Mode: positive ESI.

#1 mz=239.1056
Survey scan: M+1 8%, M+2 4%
70.0651[15.1] [C4H8N+] 88.0757[20.1] [C4H10NO+] 89.0595[19.0] [C4H9O2+] 89.8796[6.2]
99.0917[13.0] [C5H11N2+] 131.1182[26.4] [C6H15N2O+ from *N1CCN(CCO)CC1] 152.0368[10.8] [C4H10NO3S+ (C4H9NO lost)] 239.1058[100.0] [precursor]
Annotation: Best structure, with high confidence: 4-(2-Hydroxyethyl)-1-piperazineethanesulfonic acid, O=S(=O)(O)CCN1CCN(CCO)CC1 (C8H18N2O4S, [M+H]+). Class: Diazinanes. tR 10.2 min. Collision energy 50.
Candidates for C8H18N2O4S [M+H]+, with the chance of each: 4-(2-Hydroxyethyl)-1-piperazineethanesulfonic acid, O=S(=O)(O)CCN1CCN(CCO)CC1: 0.93; something else: 0.07

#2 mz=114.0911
43.0178[4.9] [C2H3O+ (C4H9N lost)] 44.0494[100.0] [C2H6N+ (C4H6O lost)] 72.0807[18.0] [C4H10N+ (C2H2O lost)] 86.0602[6.3] [C4H8NO+ (C2H4 lost)]
86.0712[9.7] 114.0912[19.5] [precursor]
Annotation: Ion formula C6H12NO+; adduct and structure open. tR 10.2 min. Collision energy 50.

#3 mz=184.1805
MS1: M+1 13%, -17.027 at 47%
61.9738[17.5] 72.0805[100.0] [C4H10N+] 86.0966[30.2] [C5H12N+ (C5H10N2 lost)] 95.1320[18.8]
96.0806[20.6] [C6H10N+ (C4H12N2 lost)] 109.8889[17.3] 113.1073[72.9] [C6H13N2+ (C4H9N lost)] 124.9998[22.9]
174.0984[20.2]
Annotation: Ion formula C10H22N3+; adduct and structure open. tR 10.2 min. Collision energy 50.

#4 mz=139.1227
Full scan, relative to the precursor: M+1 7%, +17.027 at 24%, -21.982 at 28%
42.0338[3.6] [C2H4N+ (C6H11N lost)] 70.0650[7.2] [C4H8N+ (C4H7N lost)] 92.1101[10.2] 96.9790[2.6]
97.0757[4.2] [C5H9N2+ (C3H6 lost)] 98.0963[8.9] [C6H12N+ (C2H3N lost)] 111.0912[13.6] [C6H11N2+ (C2H4 lost)] 121.0393[5.9]
124.0997[3.8] 139.1228[100.0] [precursor]
Annotation: Ion formula C8H15N2+; adduct and structure open. tR 10.2 min. Collision energy 50.

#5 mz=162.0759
57.0335[34.4] [C3H5O+] 60.0543[36.2] 60.0809[84.2] [C3H10N+] 85.0286[56.7] [C4H5O2+ (C2H7NO2 lost)]
103.0392[100.0] [C4H7O3+ (C2H5NO lost)] 153.8417[30.2] 162.0753[49.3] [precursor]
Annotation: Ion formula C6H12NO4+; adduct and structure open. tR 10.2 min. Collision energy 50.
Candidates for C6H11NO4 [M+H]+, with the chance of each: 3-aminoadipic acid, NC(CCC(=O)O)CC(=O)O: 0.05; Aminoadipate, NC(CCCC(=O)O)C(=O)O: 0.04; 6-amino-4-hydroxy-6-oxohexanoic acid, NC(=O)CC(O)CCC(=O)O: 0.04; something else: 0.87

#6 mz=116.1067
43.0179[12.6] [C2H3O+ (C4H11N lost)] 70.0651[100.0] [C4H8N+ (C2H6O lost)] 72.0806[35.6] [C4H10N+ (C2H4O lost)] 73.0841[9.2]
98.0963[8.9] [C6H12N+ (H2O lost)] 116.1072[13.3] [precursor]
Annotation: Ion formula C6H14NO+; adduct and structure open. tR 10.2 min. Collision energy 50.

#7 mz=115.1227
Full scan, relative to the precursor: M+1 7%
44.0496[5.1] [C2H6N+ (C4H9N lost)] 55.0542[21.2] [C4H7+ (C2H8N2 lost)] 70.0652[7.2] [C4H8N+ (C2H7N lost)] 72.0807[100.0] [C4H10N+ (C2H5N lost)]
98.0963[4.9] [C6H12N+ (NH3 lost)] 115.1231[6.2] [precursor]
Annotation: Ion C6H15N2+, likely [M+H]+ of C6H14N2; structure open. tR 10.2 min. Collision energy 50.
Candidates for C6H14N2 [M+H]+, with the chance of each: 2,4,5-trimethylimidazolidine, CC1NC(C)C(C)N1: 0.05; 2-methyl-1,3-diazepane, CC1NCCCCN1: 0.04; N'-ethenylbutane-1,4-diamine, C=CNCCCCN: 0.04; 2-(aziridin-1-yl)-2-methylpropan-1-amine, CC(C)(CN)N1CC1: 0.03; something else: 0.84

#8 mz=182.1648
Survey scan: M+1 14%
70.0651[29.9] [C4H8N+] 97.0761[28.4] [C5H9N2+ (C5H11N lost)] 98.0963[43.4] [C6H12N+ (C4H8N2 lost)] 111.0911[28.0] [C6H11N2+ (C4H9N lost)]
139.1233[100.0] [C8H15N2+ (C2H5N lost)]
Annotation: Ion C10H20N3+, likely [M+H]+ of C10H19N3; structure open. tR 10.2 min. Collision energy 50.

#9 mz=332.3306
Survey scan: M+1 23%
58.0650[35.8] [C3H8N+] 91.0541[100.0] [C7H7+] 240.2688[21.7] [C16H34N+ (C7H8 lost)] 332.3309[71.5] [precursor]
Annotation: Benzyl-dimethyl-tetradecylammonium, CCCCCCCCCCCCCC[N+](C)(C)Cc1ccccc1 or a close isomer (C23H42N, [M]+). Class: Benzene and substituted derivatives. tR 10.2 min. Collision energy 50.
Candidates for C23H42N [M]+, with the chance of each: Benzyl-dimethyl-tetradecylammonium, CCCCCCCCCCCCCC[N+](C)(C)Cc1ccccc1: 0.96; something else: 0.04

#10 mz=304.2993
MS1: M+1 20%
58.0650[36.7] [C3H8N+] 91.0542[100.0] [C7H7+] 212.2376[22.5] [C14H30N+ (C7H8 lost)] 304.2999[78.8] [precursor]
Annotation: Benzododecinium, CCCCCCCCCCCC[N+](C)(C)Cc1ccccc1 or a close isomer (C21H38N, [M]+). Class: Benzene and substituted derivatives. tR 10.2 min. Collision energy 50.
Candidates for C21H38N [M]+, with the chance of each: Benzododecinium, CCCCCCCCCCCC[N+](C)(C)Cc1ccccc1: 0.97; something else: 0.03

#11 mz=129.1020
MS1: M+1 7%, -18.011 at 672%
41.0573[4.9] 83.0607[4.8] [C4H7N2+ (C2H6O lost)] 84.0806[5.1] [C5H10N+ (CH3NO lost)] 112.0995[64.9]
112.1104[9.2] 129.1021[100.0] [precursor]
Annotation: Ion formula C6H13N2O+; adduct and structure open. tR 10.2 min. Collision energy 50.
Candidates for C6H12N2O [M+H]+, with the chance of each: 1-oxido-4-aza-1-azoniabicyclo[2.2.2]octane, [O-][N+]12CCN(CC1)CC2: 0.22; 6-hydroxy-1,6-diazabicyclo[3.2.1]octane, ON1CN2CCCC1C2: 0.04; something else: 0.74

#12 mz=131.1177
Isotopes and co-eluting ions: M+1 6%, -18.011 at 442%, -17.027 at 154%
57.0698[10.6] [C4H9+ (C2H6N2O lost)] 88.0759[15.4] [C4H10NO+ (C2H5N lost)] 131.1179[100.0] [precursor]
Annotation: Ion formula C6H15N2O+; adduct and structure open. Possibly formed in the source. tR 10.2 min. Collision energy 50.

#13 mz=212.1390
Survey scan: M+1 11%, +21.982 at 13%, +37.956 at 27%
58.0650[76.3] [C3H8N+] 111.0555[74.6] [C5H7N2O+] 135.0560[52.6] [C7H7N2O+ (C3H11NO lost)] 153.0660[100.0] [C7H9N2O2+ (C3H9N lost)]
Annotation: Ion formula C10H18N3O2+; adduct and structure open. tR 10.2 min. Collision energy 50.

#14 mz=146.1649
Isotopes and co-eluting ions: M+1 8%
58.0652[9.5] [C3H8N+ (C4H12N2 lost)] 72.0807[100.0] [C4H10N+ from *CCCCN] 75.0917[7.0] [C3H11N2+ (C4H9N lost)] 84.0808[7.3]
112.1120[21.9] 129.1382[6.0] [C7H17N2+ (NH3 lost)] 146.1658[7.6] [precursor]
Annotation: Putatively spermidine (C7H19N3, [M+H]+): C(CCN)NCCCCN. Class: Organic nitrogen compounds > Organonitrogen compounds. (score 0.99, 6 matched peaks). tR 10.2 min. Collision energy 50.

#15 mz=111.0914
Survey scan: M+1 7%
42.0337[1.3] [C2H4N+ (C4H7N lost)] 43.0539[0.9] [C3H7+ (C3H4N2 lost)] 70.0651[19.9] [C4H8N+ (C2H3N lost)] 111.0916[100.0] [precursor]
Annotation: Ion formula C6H11N2+; adduct and structure open. tR 10.2 min. Collision energy 50.

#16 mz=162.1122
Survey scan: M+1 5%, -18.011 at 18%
60.0807[37.3] [C3H10N+] 85.0279[19.6] [C4H5O2+ (C3H11NO lost)] 98.0600[30.2] [C5H8NO+ (C2H8O2 lost)] 103.0393[53.2] [C4H7O3+ (C3H9N lost)]
134.0713[22.9] 162.1124[100.0] [precursor]
Annotation: Ion formula C7H16NO3+; adduct and structure open. tR 10.2 min. Collision energy 50.

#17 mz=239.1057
70.0652[15.0] [C4H8N+] 88.0758[15.7] [C4H10NO+] 89.0598[31.3] [C4H9O2+] 131.1181[41.7] [C6H15N2O+ from *N1CCN(CCO)CC1]
133.0853[11.9] [C6H13O3+] 152.0379[16.6] [C4H10NO3S+ (C4H9NO lost)] 239.1062[100.0] [precursor]
Annotation: Best structure, with high confidence: 4-(2-Hydroxyethyl)-1-piperazineethanesulfonic acid, O=S(=O)(O)CCN1CCN(CCO)CC1 (C8H18N2O4S, [M+H]+). Class: Diazinanes. tR 10.2 min. Collision energy 50.
Candidates for C8H18N2O4S [M+H]+, with the chance of each: 4-(2-Hydroxyethyl)-1-piperazineethanesulfonic acid, O=S(=O)(O)CCN1CCN(CCO)CC1: 0.94; something else: 0.06

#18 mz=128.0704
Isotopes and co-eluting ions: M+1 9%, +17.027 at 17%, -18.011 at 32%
82.0649[87.9] [C5H8N+ (CH2O2 lost)] 100.0755[21.0] [C5H10NO+ (CO lost)] 114.8827[13.4] 128.0704[100.0] [precursor]
Annotation: Ion formula C6H10NO2+; adduct and structure open. Class: Carboxylic acids and derivatives. tR 10.2 min. Collision energy 50.

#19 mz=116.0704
43.0179[10.5] [C2H3O+ (C3H7NO lost)] 44.0494[6.0] [C2H6N+ (C3H4O2 lost)] 70.0650[100.0] [C4H8N+ pyrrolinium (proline/pyrrolidine immonium)] 72.0807[47.3] [C4H10N+ (CO2 lost)]
73.0843[12.3] 98.0965[14.9] 116.0708[26.1] [precursor]
Annotation: Best structure, with high confidence: Proline, O=C(O)C1CCCN1 (C5H9NO2, [M+H]+). Class: Carboxylic acids and derivatives. tR 10.2 min. Collision energy 50.
Candidates for C5H9NO2 [M+H]+, with the chance of each: Proline, O=C(O)C1CCCN1: 0.93; something else: 0.07

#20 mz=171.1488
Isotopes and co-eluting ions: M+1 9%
46.0650[100.0] [C2H8N+] 55.0543[42.2] [C4H7+] 72.0444[46.1] [C3H6NO+ (C6H13N lost)] 84.9383[19.5]
89.0708[51.1] [C3H9N2O+ (C6H10 lost)] 171.1507[27.2] [precursor]
Annotation: Ion C9H19N2O+, likely [M+H]+ of C9H18N2O; structure open. Class: Organic carbonic acids and derivatives. tR 10.2 min. Collision energy 50.
Candidates for C9H18N2O [M+H]+, with the chance of each: 3-Cyclohexyl-1,1-dimethylurea, CN(C)C(=O)NC1CCCCC1: 0.31; something else: 0.69

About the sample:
Organism or sample type: Homo sapiens (uninfected)
MS platform: Thermo Orbitrap Exploris 240
Sample: dose: 41 µM; time: 12 h; material: red blood cells; health: uninfected; chromatography: HILIC; Atlantis Premier BEH Z-HILIC (100 x 2.1mm, 1.7um)
Study: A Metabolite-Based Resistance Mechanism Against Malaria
